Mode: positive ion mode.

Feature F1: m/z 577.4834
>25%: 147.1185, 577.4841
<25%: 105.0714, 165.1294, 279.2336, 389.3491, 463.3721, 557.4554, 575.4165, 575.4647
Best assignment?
No annotation. Retention time: 10.7 min.

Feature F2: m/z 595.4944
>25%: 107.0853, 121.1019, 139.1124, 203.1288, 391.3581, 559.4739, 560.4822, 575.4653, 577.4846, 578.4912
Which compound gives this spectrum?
Ion formula probably C36H67O6+. (p = 0.89). Retention time: 10.9 min.
Annotated peaks: m/z 578.4912 C36H66O5+• | m/z 577.4846 C36H65O5+ (H2O lost) | m/z 560.4822 C36H64O4+• | m/z 559.4739 C36H63O4+ (2 H2O lost) | m/z 391.3581 C26H47O2+ | m/z 203.1288 C10H19O4+ | m/z 139.1124 C9H15O+ | m/z 121.1019 C9H13+ | m/z 107.0853 C8H11+

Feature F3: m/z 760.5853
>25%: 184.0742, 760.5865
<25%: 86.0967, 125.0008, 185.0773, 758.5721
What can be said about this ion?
[M+H]+ of PC 34:1, C42H82NO8P (rule-based lipid annotation). Retention time: 10.7 min.
Annotated peaks: m/z 760.5865 C42H83NO8P+ precursor | m/z 184.0742 C5H15NO4P+ | m/z 125.0008 C2H6O4P+

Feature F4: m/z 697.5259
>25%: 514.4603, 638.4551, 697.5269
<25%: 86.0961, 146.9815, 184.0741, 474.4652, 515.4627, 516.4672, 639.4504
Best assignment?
Lipid SM 32:1;O2 (C37H75N2O6P, [M+Na]+); chains and positions are not fixed. (p = 0.96). Retention time: 11.1 min.
Annotated peaks: m/z 697.5269 C37H75N2NaO6P+ precursor | m/z 639.4504 C33H65N2NaO6P+ (C4H10 lost) | m/z 638.4551 C34H66NNaO6P+ (C3H9N lost) | m/z 474.4652 C30H61NNaO+ | m/z 86.0961 C5H12N+

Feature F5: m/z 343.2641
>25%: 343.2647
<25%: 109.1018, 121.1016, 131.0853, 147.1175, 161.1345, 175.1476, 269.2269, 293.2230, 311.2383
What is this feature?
Ion formula probably C23H35O2+. (p = 0.79). Retention time: 10.8 min.
Annotated peaks: m/z 343.2647 C23H35O2+ precursor | m/z 311.2383 C22H31O+ (CH4O lost) | m/z 269.2269 C20H29+ (C3H6O2 lost) | m/z 175.1476 C13H19+ | m/z 147.1175 C11H15+ | m/z 131.0853 C10H11+ | m/z 121.1016 C9H13+ | m/z 109.1018 C8H13+

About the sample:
Organism or sample type: Homo sapiens
MS platform: maXis 4G
Preparation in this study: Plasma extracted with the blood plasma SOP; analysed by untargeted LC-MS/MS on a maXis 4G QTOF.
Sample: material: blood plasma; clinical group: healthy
Study: Nobel twin study blood plasma
